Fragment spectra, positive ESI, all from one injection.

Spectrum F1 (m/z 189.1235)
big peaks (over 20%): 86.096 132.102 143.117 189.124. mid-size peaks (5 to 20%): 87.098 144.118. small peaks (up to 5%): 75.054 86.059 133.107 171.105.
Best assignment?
Ion formula C8H17N2O3+; adduct and structure open. Class: Carboxylic acids and derivatives. Estimated probability 1.00. Retention time: 0.6 min.

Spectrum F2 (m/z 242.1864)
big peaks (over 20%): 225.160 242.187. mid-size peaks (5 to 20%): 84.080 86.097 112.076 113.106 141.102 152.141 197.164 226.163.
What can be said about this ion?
Fragments: 225.160 C12H21N2O2+, 141.102 C7H13N2O+, 84.080 C5H10N+. Ion C12H24N3O2+, likely [M+H]+ of C12H23N3O2; structure open. Estimated probability 0.73. Retention time: 0.6 min.
Chance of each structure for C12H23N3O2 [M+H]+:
- 3-(4-aminobutyl)-6-(2-methylpropyl)piperazine-2,5-dione, CC(C)CC1NC(=O)C(CCCCN)NC1=O 40%
- 3-(4-aminobutyl)-6-[(2S)-butan-2-yl]piperazine-2,5-dione, CCC(C)C1NC(=O)C(CCCCN)NC1=O (in silico) 10%
- other 50%

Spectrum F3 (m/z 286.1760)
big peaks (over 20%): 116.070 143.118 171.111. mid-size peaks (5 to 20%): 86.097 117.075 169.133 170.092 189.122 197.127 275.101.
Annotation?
Ion C13H24N3O4+, likely [M+H]+ of C13H23N3O4; structure open. Estimated probability 1.00. Retention time: 0.6 min.
Chance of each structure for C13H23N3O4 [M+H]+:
- CC(C)CC(N)C(=O)NCC(=O)N1CCCC1C(=O)O 4%
- Gly-Ile-Pro, CCC(C)C(NC(=O)CN)C(=O)N1CCCC1C(=O)O 4%
- Gly-Leu-Pro, CC(C)CC(NC(=O)CN)C(=O)N1CCCC1C(=O)O 3%
- Ala-Val-Pro, CC(N)C(=O)NC(C(=O)N1CCCC1C(=O)O)C(C)C 3%
- other 86%

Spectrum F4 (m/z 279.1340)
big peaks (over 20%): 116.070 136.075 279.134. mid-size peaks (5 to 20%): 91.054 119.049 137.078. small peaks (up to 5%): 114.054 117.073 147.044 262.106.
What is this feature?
Putatively tyrosyl-proline (C14H18N2O4, [M+H]+): NC(Cc1ccc(O)cc1)C(=O)N1CCCC1C(=O)O. Class: Organic acids and derivatives > Carboxylic acids and derivatives. Retention time: 0.7 min.

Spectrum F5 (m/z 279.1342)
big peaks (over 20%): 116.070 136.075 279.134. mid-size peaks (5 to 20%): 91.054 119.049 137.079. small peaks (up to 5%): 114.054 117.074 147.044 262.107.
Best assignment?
Fragments: 136.075 C8H10NO+, 119.049 C8H7O+, 116.070 C5H10NO2+, 91.054 C7H7+. [M+H]+, C14H18N2O4, NC(Cc1ccc(O)cc1)C(=O)N1CCCC1C(=O)O, tyrosyl-proline [level 2]. (Carboxylic acids and derivatives). Retention time: 0.7 min.

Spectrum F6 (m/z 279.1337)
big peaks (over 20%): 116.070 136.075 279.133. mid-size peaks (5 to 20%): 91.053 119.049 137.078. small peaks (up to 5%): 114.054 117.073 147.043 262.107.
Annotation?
Characteristic ions: 136.075 tyrosine immonium. [M+H]+ of tyrosyl-proline (C14H18N2O4); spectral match. NC(Cc1ccc(O)cc1)C(=O)N1CCCC1C(=O)O. Class: Carboxylic acids and derivatives. Retention time: 0.7 min.

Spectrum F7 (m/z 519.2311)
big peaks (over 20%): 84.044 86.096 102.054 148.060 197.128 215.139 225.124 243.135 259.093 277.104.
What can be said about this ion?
Ion C21H35N4O11+, likely [M+H]+ of C21H34N4O11; structure open. Class: Polypeptides. Estimated probability 0.99. Retention time: 0.7 min.
Chance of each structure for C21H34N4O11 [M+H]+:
- CC(C)CC(NC(=O)C(N)CCC(=O)O)C(=O)NC(CCC(=O)O)C(=O)NC(CCC(=O)O)C(=O)O (in silico) 15%
- other 85%

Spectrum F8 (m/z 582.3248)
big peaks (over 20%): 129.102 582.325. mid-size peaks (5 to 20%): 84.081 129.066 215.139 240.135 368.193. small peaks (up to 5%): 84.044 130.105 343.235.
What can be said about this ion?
Ion C26H44N7O8+, likely [M+H]+ of C26H43N7O8; structure open. Class: Polypeptides. Estimated probability 0.98. Retention time: 0.8 min.

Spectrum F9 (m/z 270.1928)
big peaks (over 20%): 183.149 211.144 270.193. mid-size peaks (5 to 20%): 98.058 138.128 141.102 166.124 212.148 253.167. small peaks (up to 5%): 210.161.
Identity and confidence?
Assigned ions: 211.144 C11H19N2O2+, 183.149 C10H19N2O+, 141.102 C7H13N2O+. Ion C12H24N5O2+, likely [M+H]+ of C12H23N5O2; structure open. Class: Carboxylic acids and derivatives. Estimated probability 0.95. Retention time: 0.8 min.
Chance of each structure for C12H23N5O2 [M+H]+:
- cyclo(L-Leu-Arg), CC(C)CC1NC(=O)C(CCCNC(=N)N)NC1=O 44%
- CCC(C)C1NC(=O)C(CCCNC(=N)N)NC1=O (in silico) 7%
- other 49%

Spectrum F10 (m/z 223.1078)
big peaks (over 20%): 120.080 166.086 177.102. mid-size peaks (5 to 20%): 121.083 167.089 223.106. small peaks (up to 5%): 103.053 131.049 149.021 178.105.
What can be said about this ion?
Glycyl-L-phenylalanine, C11H14N2O3, [M+H]+, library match (level 2). SMILES NCC(=O)NC(Cc1ccccc1)C(=O)O. (Organic acids and derivatives > Carboxylic acids and derivatives). Retention time: 0.8 min.

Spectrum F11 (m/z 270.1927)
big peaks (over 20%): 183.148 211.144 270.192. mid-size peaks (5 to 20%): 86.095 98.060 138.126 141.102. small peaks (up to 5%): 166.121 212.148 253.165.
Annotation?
Ion C12H24N5O2+, likely [M+H]+ of C12H23N5O2; structure open. Class: Carboxylic acids and derivatives. Estimated probability 0.95. Retention time: 0.8 min.
Chance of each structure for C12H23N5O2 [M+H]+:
- cyclo(L-Leu-Arg), CC(C)CC1NC(=O)C(CCCNC(=N)N)NC1=O 44%
- CCC(C)C1NC(=O)C(CCCNC(=N)N)NC1=O (in silico) 7%
- other 49%

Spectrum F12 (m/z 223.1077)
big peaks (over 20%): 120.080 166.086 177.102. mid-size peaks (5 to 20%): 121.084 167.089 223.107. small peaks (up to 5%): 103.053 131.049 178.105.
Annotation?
Main product ions: 166.086 C9H12NO2+, 120.080 C8H10N+. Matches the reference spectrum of Glycyl-L-phenylalanine. Formula C11H14N2O3, ion [M+H]+, structure c1(CC(NC(=O)CN)C(=O)O)ccccc1. Compound class: Organic acids and derivatives / Carboxylic acids and derivatives. Retention time: 0.8 min.

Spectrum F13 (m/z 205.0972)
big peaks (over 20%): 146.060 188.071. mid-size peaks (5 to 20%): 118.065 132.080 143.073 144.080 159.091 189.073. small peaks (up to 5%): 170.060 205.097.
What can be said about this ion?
Neutral losses: H3N (ammonia) to 188.071, CH2O2 (formic acid (or H2O + CO)) to 159.091. Diagnostic: 159.091 tryptophan immonium. [M+H]+, C11H12N2O2, c12ccccc1c(CC(N)C(=O)O)c[nH]2, Tryptophan [level 2] Ambiguous: O=C(O)CNCc1c[nH]c2ccccc12 fits too. (Indoles and derivatives). Retention time: 0.9 min.

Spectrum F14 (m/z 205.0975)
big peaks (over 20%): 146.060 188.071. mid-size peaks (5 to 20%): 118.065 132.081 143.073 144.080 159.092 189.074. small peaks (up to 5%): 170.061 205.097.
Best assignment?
Neutral losses: H3N (ammonia) to 188.071. [M+H]+, C11H12N2O2, c1cccc2c(CC(N)C(=O)O)c[nH]c12, Tryptophan [level 2] Could also be O=C(O)CNCc1c[nH]c2ccccc12. Compound class: Organoheterocyclic compounds / Indoles and derivatives. Retention time: 0.9 min.

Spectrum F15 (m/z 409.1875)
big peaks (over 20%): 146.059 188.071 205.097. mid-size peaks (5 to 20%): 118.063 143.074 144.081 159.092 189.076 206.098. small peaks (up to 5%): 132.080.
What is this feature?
Ion formula C22H25N4O4+; adduct and structure open. Class: Indoles and derivatives. Estimated probability 0.99. Retention time: 0.9 min.

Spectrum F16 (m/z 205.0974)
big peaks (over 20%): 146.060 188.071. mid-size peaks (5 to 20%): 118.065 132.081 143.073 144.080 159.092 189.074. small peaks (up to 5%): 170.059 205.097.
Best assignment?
Main product ions: 188.071 C11H10NO2+, 159.092 C10H11N2+, 146.060 C9H8NO+, 144.080 C10H10N+, 132.081 C9H10N+, 118.065 C8H8N+. Putatively Tryptophan (C11H12N2O2, [M+H]+): NC(Cc1c[nH]c2ccccc12)C(=O)O Alternative with the same formula: O=C(O)CNCc1c[nH]c2ccccc12. Class: Organoheterocyclic compounds / Indoles and derivatives. Retention time: 0.9 min.

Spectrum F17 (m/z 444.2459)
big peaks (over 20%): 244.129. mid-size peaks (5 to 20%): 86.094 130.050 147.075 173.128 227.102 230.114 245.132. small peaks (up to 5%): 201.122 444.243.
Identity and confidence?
Fragment formulas: 244.129 C10H18N3O4+, 230.114 C9H16N3O4+, 173.128 C8H17N2O2+. Ion C19H34N5O7+, likely [M+H]+ of C19H33N5O7; structure open. Estimated probability 0.97. Retention time: 0.9 min.
Chance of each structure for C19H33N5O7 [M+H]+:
- CCC(C)C(NC(=O)C(N)CO)C(=O)N1CCCC1C(=O)NC(CCC(N)=O)C(=O)O (in silico) 13%
- CC(C)CC(NC(=O)C(N)CO)C(=O)N1CCCC1C(=O)NC(CCC(N)=O)C(=O)O (in silico) 6%
- other 81%

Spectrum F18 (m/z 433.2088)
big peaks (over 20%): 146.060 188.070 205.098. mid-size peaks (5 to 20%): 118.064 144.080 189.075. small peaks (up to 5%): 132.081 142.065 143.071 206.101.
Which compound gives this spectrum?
Ion C21H29N4O6+, likely [M+H]+ of C21H28N4O6; structure open. Estimated probability 0.96. Retention time: 0.9 min.

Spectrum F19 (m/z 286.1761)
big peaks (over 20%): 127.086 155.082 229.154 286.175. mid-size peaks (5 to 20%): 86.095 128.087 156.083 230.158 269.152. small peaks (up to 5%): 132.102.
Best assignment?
Ion C13H24N3O4+, likely [M+H]+ of C13H23N3O4; structure open. Class: Polypeptides. Estimated probability 0.96. Retention time: 0.9 min.
Chance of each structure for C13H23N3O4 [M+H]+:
- Gly-Pro-Leu, CC(C)CC(NC(=O)C1CCCN1C(=O)CN)C(=O)O 23%
- Gly-Pro-Ile, CCC(C)C(NC(=O)C1CCCN1C(=O)CN)C(=O)O 19%
- other 58%

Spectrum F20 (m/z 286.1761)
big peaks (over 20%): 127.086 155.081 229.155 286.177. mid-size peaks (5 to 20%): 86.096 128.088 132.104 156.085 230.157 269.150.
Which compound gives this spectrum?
Main product ions: 155.081 C7H11N2O2+, 127.086 C6H11N2O+. Ion C13H24N3O4+, likely [M+H]+ of C13H23N3O4; structure open. Class: Polypeptides. Estimated probability 0.97. Retention time: 0.9 min.
Chance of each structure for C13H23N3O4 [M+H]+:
- Gly-Pro-Ile, CCC(C)C(NC(=O)C1CCCN1C(=O)CN)C(=O)O 20%
- Gly-Pro-Leu, CC(C)CC(NC(=O)C1CCCN1C(=O)CN)C(=O)O 17%
- other 63%

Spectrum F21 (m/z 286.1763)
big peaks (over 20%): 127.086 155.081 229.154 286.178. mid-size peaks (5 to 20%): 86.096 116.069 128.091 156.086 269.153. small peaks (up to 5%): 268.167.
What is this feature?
Ion C13H24N3O4+, likely [M+H]+ of C13H23N3O4; structure open. Class: Polypeptides. Estimated probability 0.97. Retention time: 0.9 min.
Chance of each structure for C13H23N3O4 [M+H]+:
- Gly-Pro-Ile, CCC(C)C(NC(=O)C1CCCN1C(=O)CN)C(=O)O 20%
- Gly-Pro-Leu, CC(C)CC(NC(=O)C1CCCN1C(=O)CN)C(=O)O 17%
- other 63%

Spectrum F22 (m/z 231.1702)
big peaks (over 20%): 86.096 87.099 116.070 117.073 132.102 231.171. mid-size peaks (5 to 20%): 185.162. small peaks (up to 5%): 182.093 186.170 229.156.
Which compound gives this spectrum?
Ion C11H23N2O3+, likely [M+H]+ of C11H22N2O3; structure open. Class: Carboxylic acids and derivatives. Estimated probability 0.97. Retention time: 1.0 min.
Chance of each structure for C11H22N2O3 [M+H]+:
- Valylleucine, CC(C)CC(NC(=O)C(N)C(C)C)C(=O)O 7%
- ValylIsoleucine, CCC(C)C(NC(=O)C(N)C(C)C)C(=O)O 7%
- Leucylvaline, CC(C)CC(N)C(=O)NC(C(=O)O)C(C)C 5%
- CCCCNCC(=O)NC(C(=O)O)C(C)C 3%
- 2-(5-aminopentanoylamino)-4-methylpentanoic acid, CC(C)CC(NC(=O)CCCCN)C(=O)O 3%
- other 75%

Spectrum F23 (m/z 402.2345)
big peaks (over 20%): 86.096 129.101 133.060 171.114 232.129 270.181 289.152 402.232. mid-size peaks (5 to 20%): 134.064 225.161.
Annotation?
Ion C17H32N5O6+, likely [M+H]+ of C17H31N5O6; structure open. Class: Polypeptides. Estimated probability 0.98. Retention time: 1.0 min.
Chance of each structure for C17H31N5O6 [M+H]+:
- CCC(C)C(N)C(=O)NCC(=O)NC(C(=O)NC(CC(N)=O)C(=O)O)C(C)C (in silico) 7%
- CC(C)CC(N)C(=O)NCC(=O)NC(C(=O)NC(CC(N)=O)C(=O)O)C(C)C (in silico) 5%
- other 88%

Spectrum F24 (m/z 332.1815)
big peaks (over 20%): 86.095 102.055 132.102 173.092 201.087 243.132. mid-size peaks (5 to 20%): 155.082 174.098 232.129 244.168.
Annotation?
Ion C14H26N3O6+, likely [M+H]+ of C14H25N3O6; structure open. Estimated probability 0.98. Retention time: 1.0 min.

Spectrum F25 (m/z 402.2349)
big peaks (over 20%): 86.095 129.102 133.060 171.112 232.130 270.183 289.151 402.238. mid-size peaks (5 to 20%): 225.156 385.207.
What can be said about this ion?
Ion C17H32N5O6+, likely [M+H]+ of C17H31N5O6; structure open. Class: Polypeptides. Estimated probability 0.97. Retention time: 1.0 min.
Chance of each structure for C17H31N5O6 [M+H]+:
- CCC(C)C(N)C(=O)NCC(=O)NC(C(=O)NC(CC(N)=O)C(=O)O)C(C)C (in silico) 7%
- CC(C)CC(N)C(=O)NCC(=O)NC(C(=O)NC(CC(N)=O)C(=O)O)C(C)C (in silico) 5%
- other 88%

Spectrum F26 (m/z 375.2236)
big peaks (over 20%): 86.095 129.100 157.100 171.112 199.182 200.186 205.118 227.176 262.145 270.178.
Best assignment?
Ion C16H31N4O6+, likely [M+H]+ of C16H30N4O6; structure open. Class: Polypeptides. Estimated probability 0.95. Retention time: 1.1 min.

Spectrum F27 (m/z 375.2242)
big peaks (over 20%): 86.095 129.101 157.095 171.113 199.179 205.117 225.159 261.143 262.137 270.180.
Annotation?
Fragment formulas: 199.179 C11H23N2O+, 171.113 C8H15N2O2+, 86.095 C5H12N+. Ion C16H31N4O6+, likely [M+H]+ of C16H30N4O6; structure open. Class: Polypeptides. Estimated probability 0.97. Retention time: 1.1 min.

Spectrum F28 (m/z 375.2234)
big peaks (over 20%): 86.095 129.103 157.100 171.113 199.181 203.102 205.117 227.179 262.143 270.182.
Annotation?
Ion C16H31N4O6+, likely [M+H]+ of C16H30N4O6; structure open. Class: Polypeptides. Estimated probability 0.96. Retention time: 1.1 min.

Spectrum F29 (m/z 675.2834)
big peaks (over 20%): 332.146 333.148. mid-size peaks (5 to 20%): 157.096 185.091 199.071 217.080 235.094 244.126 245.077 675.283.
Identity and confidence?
Ion C27H43N6O14+, likely [M+H]+ of C27H42N6O14; structure open. Class: Polypeptides. Estimated probability 0.96. Retention time: 1.2 min.

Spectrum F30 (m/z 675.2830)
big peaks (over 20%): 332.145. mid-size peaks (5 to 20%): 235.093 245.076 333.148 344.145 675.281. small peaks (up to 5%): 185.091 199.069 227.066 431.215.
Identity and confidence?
Main product ions: 344.145 C14H22N3O7+, 185.091 C8H13N2O3+. Ion C27H43N6O14+, likely [M+H]+ of C27H42N6O14; structure open. Class: Polypeptides. Estimated probability 0.97. Retention time: 1.2 min.

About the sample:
Organism listed for the study: Homo sapiens
MS platform: maXis
Strain: Streptococcus sp. AC15
Setting: aerobic
Material: culture supernatant
Extract: SPE, 100% methanol elution
Method: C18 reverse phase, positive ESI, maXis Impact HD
Medium: brain heart infusion broth
Dataset: HMP cultures full set
